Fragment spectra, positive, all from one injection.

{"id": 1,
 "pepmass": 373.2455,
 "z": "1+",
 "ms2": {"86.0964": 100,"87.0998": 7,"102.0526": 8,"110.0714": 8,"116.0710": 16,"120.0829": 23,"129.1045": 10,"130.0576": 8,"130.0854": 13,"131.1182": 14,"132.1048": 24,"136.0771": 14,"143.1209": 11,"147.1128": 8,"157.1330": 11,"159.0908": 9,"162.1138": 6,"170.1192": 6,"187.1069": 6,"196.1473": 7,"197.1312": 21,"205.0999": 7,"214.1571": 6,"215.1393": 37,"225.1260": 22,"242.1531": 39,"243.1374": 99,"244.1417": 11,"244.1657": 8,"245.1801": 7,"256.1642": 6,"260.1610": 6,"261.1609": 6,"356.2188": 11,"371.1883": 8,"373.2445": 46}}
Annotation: Ion C17H33N4O5+, likely [M+H]+ of C17H32N4O5; structure open. Eluted at 2.7 min.
Annotated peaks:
- 86.0964 = C5H12N+
- 110.0714 = C5H8N3+
- 116.0710 = C5H10NO2+
- 120.0829 = C8H10N+
- 131.1182 = C6H15N2O+
- 136.0771 = C8H10NO+
- 147.1128 = C6H15N2O2+
- 157.1330 = C8H17N2O+
- 162.1138 = C7H16NO3+
- 170.1192 = C9H16NO2+
- 187.1069 = C8H15N2O3+
- 197.1312 = C10H17N2O2+
- 205.0999 = C11H13N2O2+
- 214.1571 = C10H20N3O2+
- 215.1393 = C10H19N2O3+
- 225.1260 = C11H17N2O3+
- 244.1657 = C11H22N3O3+
- 260.1610 = C11H22N3O4+
- 261.1609 = C15H21N2O2+
- 356.2188 = C17H30N3O5+ (NH3 lost)
- 373.2445 = precursor

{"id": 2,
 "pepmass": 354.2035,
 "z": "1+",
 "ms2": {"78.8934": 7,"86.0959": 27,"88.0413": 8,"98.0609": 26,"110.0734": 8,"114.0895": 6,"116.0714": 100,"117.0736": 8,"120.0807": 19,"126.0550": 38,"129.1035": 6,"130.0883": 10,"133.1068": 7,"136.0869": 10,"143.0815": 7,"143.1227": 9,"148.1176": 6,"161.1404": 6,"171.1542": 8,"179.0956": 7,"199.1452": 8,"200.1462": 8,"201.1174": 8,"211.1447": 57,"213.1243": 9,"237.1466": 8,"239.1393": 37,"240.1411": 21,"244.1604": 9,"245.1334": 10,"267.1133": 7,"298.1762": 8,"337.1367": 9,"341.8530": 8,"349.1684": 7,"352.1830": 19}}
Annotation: Ion C17H28N3O5+, likely [M+H]+ of C17H27N3O5; structure open. Eluted at 2.9 min.
Possible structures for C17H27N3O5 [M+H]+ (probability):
- 12% CCC(C)C(NC(=O)C1CCCN1C=O)C(=O)N1CCCC1C(=O)O (in silico)
- 6% CC(C)CC(NC(=O)C1CCCN1C=O)C(=O)N1CCCC1C(=O)O (in silico)
- 82% something else
Annotated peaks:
- 86.0959 = C5H12N+
- 88.0413 = C3H6NO2+
- 98.0609 = C5H8NO+
- 116.0714 = C5H10NO2+
- 120.0807 = C8H10N+
- 126.0550 = C6H8NO2+
- 129.1035 = C6H13N2O+
- 130.0883 = C6H12NO2+
- 136.0869 = C7H10N3+
- 143.0815 = C6H11N2O2+
- 199.1452 = C10H19N2O2+
- 200.1462 = C14H18N+
- 211.1447 = C11H19N2O2+
- 213.1243 = C10H17N2O3+
- 237.1466 = C9H21N2O5+
- 239.1393 = C12H19N2O3+
- 240.1411 = C16H18NO+
- 298.1762 = C14H24N3O4+ (C3H4O lost)

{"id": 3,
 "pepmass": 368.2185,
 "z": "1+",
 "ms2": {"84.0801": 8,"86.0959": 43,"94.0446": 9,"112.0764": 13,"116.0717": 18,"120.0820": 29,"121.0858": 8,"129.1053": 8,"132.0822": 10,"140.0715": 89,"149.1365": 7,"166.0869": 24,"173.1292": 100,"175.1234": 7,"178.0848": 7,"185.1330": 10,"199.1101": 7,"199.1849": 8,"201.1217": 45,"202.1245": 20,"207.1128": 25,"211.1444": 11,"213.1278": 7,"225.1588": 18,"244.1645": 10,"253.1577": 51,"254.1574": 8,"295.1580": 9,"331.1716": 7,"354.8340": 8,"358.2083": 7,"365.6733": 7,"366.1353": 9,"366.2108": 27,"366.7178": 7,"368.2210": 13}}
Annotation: Ion C18H30N3O5+, likely [M+H]+ of C18H29N3O5; structure open. Eluted at 3.0 min.
Possible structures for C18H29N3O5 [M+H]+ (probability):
- 9% CCC(C)C(NC(=O)C1CCCN1C(C)=O)C(=O)N1CCCC1C(=O)O (in silico)
- 8% CC(=O)N1CCCC1C(=O)NC(CC(C)C)C(=O)N1CCCC1C(=O)O (in silico)
- 83% something else
Annotated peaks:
- 84.0801 = C5H10N+
- 86.0959 = C5H12N+
- 112.0764 = C6H10NO+
- 116.0717 = C5H10NO2+
- 120.0820 = C8H10N+
- 132.0822 = C9H10N+
- 140.0715 = C7H10NO2+
- 166.0869 = C9H12NO2+
- 173.1292 = C8H17N2O2+
- 175.1234 = C11H15N2+
- 185.1330 = C14H17+
- 199.1101 = C9H15N2O3+
- 207.1128 = C11H15N2O2+
- 211.1444 = C11H19N2O2+
- 213.1278 = C15H17O+
- 225.1588 = C12H21N2O2+
- 244.1645 = C11H22N3O3+
- 253.1577 = C13H21N2O3+
- 254.1574 = C17H20NO+
- 295.1580 = C16H23O5+ (C2H7N3 lost)
- 368.2210 = precursor

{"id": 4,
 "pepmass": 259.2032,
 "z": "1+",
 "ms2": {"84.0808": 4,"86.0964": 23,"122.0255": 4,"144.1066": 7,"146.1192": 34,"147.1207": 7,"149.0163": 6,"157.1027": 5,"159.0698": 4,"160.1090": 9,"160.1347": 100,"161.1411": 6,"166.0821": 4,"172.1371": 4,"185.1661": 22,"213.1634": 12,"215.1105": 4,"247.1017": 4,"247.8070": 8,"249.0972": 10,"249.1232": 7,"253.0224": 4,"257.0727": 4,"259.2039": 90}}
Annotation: Ion C13H27N2O3+, likely [M+H]+ of C13H26N2O3; structure open. Likely class: Carboxylic acids and derivatives. Eluted at 3.2 min.
Annotated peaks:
- 84.0808 = C5H10N+
- 86.0964 = C5H12N+
- 146.1192 = C7H16NO2+
- 160.1347 = C8H18NO2+ (C5H9NO lost)
- 185.1661 = C10H21N2O+ (C3H6O2 lost)
- 259.2039 = precursor

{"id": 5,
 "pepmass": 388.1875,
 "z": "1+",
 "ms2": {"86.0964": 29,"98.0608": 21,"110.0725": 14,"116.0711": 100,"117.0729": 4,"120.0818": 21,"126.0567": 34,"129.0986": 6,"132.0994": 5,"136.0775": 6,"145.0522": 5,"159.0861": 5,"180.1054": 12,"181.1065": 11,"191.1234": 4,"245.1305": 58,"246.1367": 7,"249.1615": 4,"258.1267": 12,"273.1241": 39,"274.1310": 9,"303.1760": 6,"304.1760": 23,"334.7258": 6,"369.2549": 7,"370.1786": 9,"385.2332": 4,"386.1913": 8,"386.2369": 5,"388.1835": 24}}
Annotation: Ion C20H26N3O5+, likely [M+H]+ of C20H25N3O5; structure open. Likely class: Carboxylic acids and derivatives. Eluted at 3.3 min.
Possible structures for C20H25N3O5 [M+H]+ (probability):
- 20% O=CN1CCCC1C(=O)NC(Cc1ccccc1)C(=O)N1CCCC1C(=O)O (in silico)
- 80% something else
Annotated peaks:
- 86.0964 = C5H12N+
- 98.0608 = C5H8NO+
- 110.0725 = C5H8N3+
- 116.0711 = C5H10NO2+
- 120.0818 = C8H10N+
- 126.0567 = C6H8NO2+
- 136.0775 = C8H10NO+
- 245.1305 = C14H17N2O2+
- 249.1615 = C14H21N2O2+
- 273.1241 = C15H17N2O3+
- 370.1786 = C20H24N3O4+ (H2O lost)

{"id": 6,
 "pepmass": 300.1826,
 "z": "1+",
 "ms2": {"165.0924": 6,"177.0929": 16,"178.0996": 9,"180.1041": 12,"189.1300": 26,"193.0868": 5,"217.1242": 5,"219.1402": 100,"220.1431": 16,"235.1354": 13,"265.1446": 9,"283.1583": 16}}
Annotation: Ion C15H26NO5+, likely [M+NH4]+ of C15H22O5; structure open. Eluted at 3.3 min.
Annotated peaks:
- 165.0924 = C10H13O2+
- 180.1041 = C10H14NO2+
- 189.1300 = C13H17O+
- 217.1242 = C14H17O2+ (CH9NO3 lost)
- 219.1402 = C14H19O2+ (CH7NO3 lost)
- 235.1354 = C14H19O3+ (CH7NO2 lost)
- 265.1446 = C15H21O4+ (H2O + NH3 lost)

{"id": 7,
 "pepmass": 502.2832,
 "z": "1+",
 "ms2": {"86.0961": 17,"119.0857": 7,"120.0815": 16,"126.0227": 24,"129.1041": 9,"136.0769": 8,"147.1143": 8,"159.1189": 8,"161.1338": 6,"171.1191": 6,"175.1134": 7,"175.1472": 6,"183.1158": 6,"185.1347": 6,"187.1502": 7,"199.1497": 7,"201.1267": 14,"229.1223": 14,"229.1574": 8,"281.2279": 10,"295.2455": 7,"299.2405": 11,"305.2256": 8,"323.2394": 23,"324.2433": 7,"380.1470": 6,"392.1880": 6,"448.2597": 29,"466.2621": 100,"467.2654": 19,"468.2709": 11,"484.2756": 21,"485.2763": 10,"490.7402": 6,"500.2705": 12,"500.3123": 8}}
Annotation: Ion C25H44NO7S+, likely [M+H]+ of C25H43NO7S; structure open. Eluted at 3.5 min.
Possible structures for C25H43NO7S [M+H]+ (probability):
- 14% CC(CC(=O)NCCS(=O)(=O)O)C1CCC2C3C(O)C(O)C4CC(O)CCC4(C)C3CCC12C (in silico)
- 6% CC(CC(=O)NCCS(=O)(=O)O)C1CCC2C3C(O)CC4CC(O)CCC4(C)C3CC(O)C12C
- 80% something else
Annotated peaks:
- 86.0961 = C5H12N+
- 119.0857 = C9H11+
- 120.0815 = C8H10N+
- 126.0227 = C2H8NO3S+
- 136.0769 = C8H10NO+
- 159.1189 = C12H15+
- 161.1338 = C12H17+
- 171.1191 = C13H15+
- 175.1134 = C12H15O+
- 185.1347 = C14H17+
- 187.1502 = C14H19+
- 199.1497 = C15H19+
- 201.1267 = C14H17O+
- 229.1223 = C15H17O2+
- 305.2256 = C23H29+
- 466.2621 = C25H40NO5S+ (2 H2O lost)
- 484.2756 = C25H42NO6S+ (H2O lost)

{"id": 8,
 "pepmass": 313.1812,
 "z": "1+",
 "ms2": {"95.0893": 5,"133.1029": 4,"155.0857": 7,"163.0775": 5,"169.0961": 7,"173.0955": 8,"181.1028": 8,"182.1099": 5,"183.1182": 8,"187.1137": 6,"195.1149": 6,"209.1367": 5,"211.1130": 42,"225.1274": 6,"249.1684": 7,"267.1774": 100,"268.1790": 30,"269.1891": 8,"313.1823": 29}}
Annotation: Ion formula C20H25O3+; adduct and structure open. Eluted at 4.1 min.
Annotated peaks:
- 133.1029 = C10H13+
- 155.0857 = C12H11+
- 163.0775 = C10H11O2+
- 173.0955 = C12H13O+
- 181.1028 = C14H13+
- 183.1182 = C14H15+
- 187.1137 = C13H15O+
- 211.1130 = C15H15O+
- 225.1274 = C16H17O+ (C4H8O2 lost)
- 267.1774 = C19H23O+ (CH2O2 lost)
- 269.1891 = C19H25O+ (CO2 lost)
- 313.1823 = precursor

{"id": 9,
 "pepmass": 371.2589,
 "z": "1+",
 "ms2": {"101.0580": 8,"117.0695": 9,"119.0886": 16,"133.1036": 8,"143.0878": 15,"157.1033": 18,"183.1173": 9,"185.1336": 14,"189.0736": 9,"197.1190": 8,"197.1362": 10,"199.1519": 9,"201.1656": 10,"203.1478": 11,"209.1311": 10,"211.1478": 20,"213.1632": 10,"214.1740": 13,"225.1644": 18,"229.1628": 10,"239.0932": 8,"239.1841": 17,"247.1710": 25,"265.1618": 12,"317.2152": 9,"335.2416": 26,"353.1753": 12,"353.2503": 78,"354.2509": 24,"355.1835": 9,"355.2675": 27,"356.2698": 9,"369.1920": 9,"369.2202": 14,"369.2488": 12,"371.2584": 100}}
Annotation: Ion formula C24H35O3+; adduct and structure open. Eluted at 4.4 min.
Annotated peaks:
- 117.0695 = C9H9+
- 143.0878 = C11H11+
- 157.1033 = C12H13+
- 183.1173 = C14H15+
- 185.1336 = C14H17+
- 197.1190 = C11H17O3+
- 201.1656 = C15H21+
- 211.1478 = C16H19+
- 213.1632 = C16H21+
- 225.1644 = C17H21+
- 247.1710 = C16H23O2+
- 317.2152 = C20H29O3+ (C4H6 lost)
- 335.2416 = C24H31O+ (2 H2O lost)
- 353.2503 = C24H33O2+ (H2O lost)
- 371.2584 = precursor

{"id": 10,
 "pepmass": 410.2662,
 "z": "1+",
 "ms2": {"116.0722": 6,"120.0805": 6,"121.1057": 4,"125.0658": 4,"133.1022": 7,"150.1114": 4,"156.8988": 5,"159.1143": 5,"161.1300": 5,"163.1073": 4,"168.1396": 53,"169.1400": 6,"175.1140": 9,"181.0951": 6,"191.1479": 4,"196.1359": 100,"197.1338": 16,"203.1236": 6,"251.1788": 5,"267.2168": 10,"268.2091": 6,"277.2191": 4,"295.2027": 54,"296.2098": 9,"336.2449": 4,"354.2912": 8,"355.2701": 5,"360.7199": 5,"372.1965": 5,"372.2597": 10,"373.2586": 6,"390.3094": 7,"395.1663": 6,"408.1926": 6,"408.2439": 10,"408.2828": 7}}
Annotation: Ion C21H36N3O5+, likely [M+H]+ of C21H35N3O5; structure open. Eluted at 4.5 min.
Annotated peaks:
- 116.0722 = C5H10NO2+
- 120.0805 = C8H10N+
- 133.1022 = C10H13+
- 159.1143 = C7H15N2O2+
- 161.1300 = C7H17N2O2+
- 163.1073 = C6H15N2O3+
- 168.1396 = C10H18NO+
- 175.1140 = C12H15O+
- 196.1359 = C11H18NO2+
- 197.1338 = C15H17+
- 268.2091 = C19H26N+
- 277.2191 = C18H29O2+
- 295.2027 = C16H27N2O3+

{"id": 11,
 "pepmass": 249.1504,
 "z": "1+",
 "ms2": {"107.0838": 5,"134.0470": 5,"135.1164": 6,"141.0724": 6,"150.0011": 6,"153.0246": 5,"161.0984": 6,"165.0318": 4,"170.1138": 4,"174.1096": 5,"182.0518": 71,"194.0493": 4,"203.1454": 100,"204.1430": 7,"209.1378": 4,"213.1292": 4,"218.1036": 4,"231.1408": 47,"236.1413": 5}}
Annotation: Ion formula C15H21O3+; adduct and structure open. Eluted at 4.6 min.
Annotated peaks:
- 135.1164 = C10H15+
- 161.0984 = C11H13O+ (C4H8O2 lost)
- 203.1454 = C14H19O+ (CH2O2 lost)
- 213.1292 = C15H17O+ (2 H2O lost)
- 231.1408 = C15H19O2+ (H2O lost)

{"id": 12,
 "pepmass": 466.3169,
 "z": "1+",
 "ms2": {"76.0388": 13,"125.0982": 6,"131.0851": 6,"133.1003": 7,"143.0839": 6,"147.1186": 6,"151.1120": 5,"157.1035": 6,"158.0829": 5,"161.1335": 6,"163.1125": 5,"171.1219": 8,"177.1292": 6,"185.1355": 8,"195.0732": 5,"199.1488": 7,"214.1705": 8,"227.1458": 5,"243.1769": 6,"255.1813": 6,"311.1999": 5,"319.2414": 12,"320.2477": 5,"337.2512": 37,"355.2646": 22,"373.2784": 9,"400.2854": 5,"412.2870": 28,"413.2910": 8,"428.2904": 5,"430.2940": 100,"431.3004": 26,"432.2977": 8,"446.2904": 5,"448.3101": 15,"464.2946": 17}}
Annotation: Level 3: C26H43NO6 | [M+H]+ | glycohyocholic acid or isomer | CC(CCC(=O)NCC(=O)O)C1CCC2C3C(O)C(O)C4CC(O)CCC4(C)C3CCC12C. Eluted at 4.6 min.
Annotated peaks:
- 76.0388 = C2H6NO2+
- 319.2414 = C24H31+
- 337.2512 = C24H33O+
- 355.2646 = C24H35O2+
- 373.2784 = C24H37O3+ (C2H7NO3 lost)
- 400.2854 = C25H38NO3+ (CH6O3 lost)
- 412.2870 = C26H38NO3+ (3 H2O lost)
- 430.2940 = C26H40NO4+ (2 H2O lost)
- 448.3101 = C26H42NO5+ (H2O lost)

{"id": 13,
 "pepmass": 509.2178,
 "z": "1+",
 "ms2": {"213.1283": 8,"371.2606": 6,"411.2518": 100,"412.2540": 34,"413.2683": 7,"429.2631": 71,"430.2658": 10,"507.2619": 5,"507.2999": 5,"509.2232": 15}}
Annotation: Ion C24H38NaO8S+, likely [M+Na]+ of C24H38O8S; structure open. Eluted at 4.7 min.
Possible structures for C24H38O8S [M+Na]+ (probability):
- 13% CC(CCC(=O)O)C1CCC2C3C(O)CC4CC(OS(=O)(=O)O)CCC4(C)C3CC(=O)C12C (in silico)
- 13% CC(CCC(=O)O)C1CCC2C3C(OS(=O)(=O)O)CC4CC(=O)CCC4(C)C3CC(O)C12C
- 3% CC(CCC(=O)O)C1CCC2C3C(=O)CC4CC(O)CCC4(C)C3CC(OS(=O)(=O)O)C12C (in silico)
- 71% something else
Annotated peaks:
- 371.2606 = C22H36NaO3+
- 411.2518 = C24H36NaO4+ (H2O4S lost)
- 413.2683 = C24H38NaO4+ (O4S lost)
- 429.2631 = C24H38NaO5+ (SO3 lost)
- 509.2232 = precursor

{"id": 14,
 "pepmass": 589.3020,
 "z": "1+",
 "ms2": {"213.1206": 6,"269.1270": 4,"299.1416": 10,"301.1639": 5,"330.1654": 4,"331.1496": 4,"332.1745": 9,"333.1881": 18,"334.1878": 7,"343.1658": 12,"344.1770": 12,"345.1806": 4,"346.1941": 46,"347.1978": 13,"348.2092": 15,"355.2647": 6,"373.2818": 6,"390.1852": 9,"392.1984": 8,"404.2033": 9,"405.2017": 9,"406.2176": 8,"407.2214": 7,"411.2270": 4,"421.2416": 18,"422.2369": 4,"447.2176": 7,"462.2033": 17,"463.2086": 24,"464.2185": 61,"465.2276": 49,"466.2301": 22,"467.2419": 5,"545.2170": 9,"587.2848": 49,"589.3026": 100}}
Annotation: Ion C33H41N4O6+, likely [M+H]+ of C33H40N4O6; structure open. Eluted at 4.9 min.
Possible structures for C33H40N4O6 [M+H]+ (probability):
- 11% CC=C1C(=Cc2[nH]c(C=C3N=C(CC4NC(=O)C(CC)=C4C)C(C)=C3CCC(=O)O)c(CCC(=O)O)c2C)NC(=O)C1C (in silico)
- 89% something else
Annotated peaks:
- 213.1206 = C5H17N4O5+
- 269.1270 = C11H17N4O4+
- 299.1416 = C17H19N2O3+
- 301.1639 = C15H25O6+
- 330.1654 = C14H24N3O6+
- 333.1881 = C23H25O2+
- 344.1770 = C22H22N3O+
- 346.1941 = C22H24N3O+
- 348.2092 = C22H26N3O+
- 355.2647 = C24H35O2+
- 390.1852 = C23H24N3O3+
- 392.1984 = C23H26N3O3+
- 405.2017 = C21H29N2O6+
- 422.2369 = C26H32NO4+
- 447.2176 = C28H31O5+
- 462.2033 = C26H28N3O5+
- 463.2086 = C30H27N2O3+
- 464.2185 = C26H30N3O5+
- 465.2276 = C28H33O6+
- 467.2419 = C28H35O6+
- 589.3026 = precursor

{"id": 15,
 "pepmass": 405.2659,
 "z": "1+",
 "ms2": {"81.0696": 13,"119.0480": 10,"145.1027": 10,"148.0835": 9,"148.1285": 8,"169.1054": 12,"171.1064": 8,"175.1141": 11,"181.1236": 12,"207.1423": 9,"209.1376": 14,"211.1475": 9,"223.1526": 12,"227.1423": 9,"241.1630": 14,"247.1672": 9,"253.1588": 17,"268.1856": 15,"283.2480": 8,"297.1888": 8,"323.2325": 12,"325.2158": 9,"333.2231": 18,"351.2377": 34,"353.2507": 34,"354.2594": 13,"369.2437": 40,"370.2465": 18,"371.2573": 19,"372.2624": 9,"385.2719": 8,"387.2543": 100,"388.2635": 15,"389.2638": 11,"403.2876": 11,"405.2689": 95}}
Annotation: Ion formula C24H37O5+; adduct and structure open. Eluted at 5.0 min.
Possible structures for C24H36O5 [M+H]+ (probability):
- 21% 2beta,3beta-Dihydroxy-6-oxo-5alpha-chol-7-en-24-oic acid, CC(CCC(=O)O)C1CCC2C3=CC(=O)C4CC(O)C(O)CC4(C)C3CCC21C
- 14% 3alpha,12alpha-Dihydroxy-6-oxo-5beta-chol-7-en-24-oic Acid, CC(CCC(=O)O)C1CCC2C3=CC(=O)C4CC(O)CCC4(C)C3CC(O)C21C
- 9% 6,7-diketolithocholic acid, CC(CCC(=O)O)C1CCC2C3C(=O)C(=O)C4CC(O)CCC4(C)C3CCC12C
- 5% 3alpha-Hydroxy-1,7-dioxo-5beta-cholan-24-oic Acid, CC(CCC(=O)O)C1CCC2C3C(=O)CC4CC(O)CC(=O)C4(C)C3CCC12C
- 51% something else
Annotated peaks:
- 81.0696 = C6H9+
- 145.1027 = C11H13+
- 175.1141 = C12H15O+
- 181.1236 = C11H17O2+
- 209.1376 = C9H21O5+
- 211.1475 = C16H19+
- 227.1423 = C16H19O+
- 325.2158 = C22H29O2+ (C2H8O3 lost)
- 333.2231 = C24H29O+ (H8O4 lost)
- 369.2437 = C24H33O3+ (2 H2O lost)
- 387.2543 = C24H35O4+ (H2O lost)
- 405.2689 = precursor

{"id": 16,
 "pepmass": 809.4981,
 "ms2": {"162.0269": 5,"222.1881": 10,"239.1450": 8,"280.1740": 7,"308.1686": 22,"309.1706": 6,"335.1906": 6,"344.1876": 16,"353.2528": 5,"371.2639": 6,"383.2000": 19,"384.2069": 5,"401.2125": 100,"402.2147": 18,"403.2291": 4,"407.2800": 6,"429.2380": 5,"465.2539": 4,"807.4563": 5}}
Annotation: Not annotated. Eluted at 5.5 min.

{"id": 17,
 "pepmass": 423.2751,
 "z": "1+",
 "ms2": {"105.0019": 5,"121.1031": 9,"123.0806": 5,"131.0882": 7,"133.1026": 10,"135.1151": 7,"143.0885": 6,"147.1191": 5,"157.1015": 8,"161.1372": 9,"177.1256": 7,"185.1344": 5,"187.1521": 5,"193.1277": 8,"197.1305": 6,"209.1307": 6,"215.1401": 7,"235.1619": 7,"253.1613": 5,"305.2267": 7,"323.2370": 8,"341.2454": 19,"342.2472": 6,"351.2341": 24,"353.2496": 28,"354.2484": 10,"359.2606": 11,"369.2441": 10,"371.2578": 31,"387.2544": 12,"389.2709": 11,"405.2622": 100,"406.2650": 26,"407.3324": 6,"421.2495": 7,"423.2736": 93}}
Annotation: Best ion formula, uncertain: C24H39O6+. Eluted at 5.5 min.
Annotated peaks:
- 121.1031 = C9H13+
- 123.0806 = C8H11O+
- 133.1026 = C10H13+
- 147.1191 = C11H15+
- 157.1015 = C12H13+
- 185.1344 = C14H17+
- 305.2267 = C23H29+
- 323.2370 = C23H31O+
- 351.2341 = C24H31O2+ (H8O4 lost)
- 359.2606 = C23H35O3+ (CH2O2 + H2O lost)
- 369.2441 = C24H33O3+ (3 H2O lost)
- 387.2544 = C24H35O4+ (2 H2O lost)
- 405.2622 = C24H37O5+ (H2O lost)
- 423.2736 = precursor

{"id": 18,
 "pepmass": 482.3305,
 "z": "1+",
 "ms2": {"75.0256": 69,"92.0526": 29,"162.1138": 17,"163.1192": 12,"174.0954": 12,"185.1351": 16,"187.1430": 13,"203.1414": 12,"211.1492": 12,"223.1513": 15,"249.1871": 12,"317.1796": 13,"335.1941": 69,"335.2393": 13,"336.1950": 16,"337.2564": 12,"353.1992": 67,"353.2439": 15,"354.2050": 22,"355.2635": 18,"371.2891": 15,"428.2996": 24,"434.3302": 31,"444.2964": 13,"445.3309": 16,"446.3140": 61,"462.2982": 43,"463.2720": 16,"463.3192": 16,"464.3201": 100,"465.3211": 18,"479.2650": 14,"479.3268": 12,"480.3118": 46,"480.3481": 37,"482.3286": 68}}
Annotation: Ion C27H48NO4S+, likely [M+H]+ of C27H47NO4S; structure open. Eluted at 5.6 min.
Possible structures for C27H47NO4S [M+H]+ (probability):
- 26% CSCCNC(=O)CCC(C)C1CCC2C3C(O)C(O)C4CC(O)CCC4(C)C3CCC12C
- 11% CSCCNC(=O)CCC(C)C1CCC2C3C(O)CC4CC(O)CCC4(C)C3CC(O)C12C
- 7% CSCCNC1CCC2(C)C(C1)CC(O)C1C2CC(O)C2(C)C(C(C)CCC(=O)O)CCC12
- 56% something else
Annotated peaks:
- 75.0256 = C3H7S+
- 92.0526 = C3H10NS+
- 162.1138 = C7H16NO3+
- 174.0954 = C8H16NOS+
- 211.1492 = C16H19+
- 317.1796 = C16H29O4S+
- 355.2635 = C24H35O2+
- 428.2996 = C27H42NOS+ (3 H2O lost)
- 434.3302 = C26H44NO4+ (CH4S lost)
- 446.3140 = C27H44NO2S+ (2 H2O lost)
- 464.3201 = C27H46NO3S+ (H2O lost)
- 482.3286 = precursor

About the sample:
Sample origin: Mus musculus
MS platform: maXis
Study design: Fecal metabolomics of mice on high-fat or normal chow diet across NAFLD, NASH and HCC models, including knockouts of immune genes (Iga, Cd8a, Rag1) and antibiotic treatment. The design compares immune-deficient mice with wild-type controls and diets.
Treatment: high-fat diet
Extract: ethanol-water (9:1)
Time: 6 months
Method: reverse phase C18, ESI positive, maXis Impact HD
Health: NASH, obese, no b or t cells
Antibiotics: none
Material: feces
Strain: C57Bl/6
Study: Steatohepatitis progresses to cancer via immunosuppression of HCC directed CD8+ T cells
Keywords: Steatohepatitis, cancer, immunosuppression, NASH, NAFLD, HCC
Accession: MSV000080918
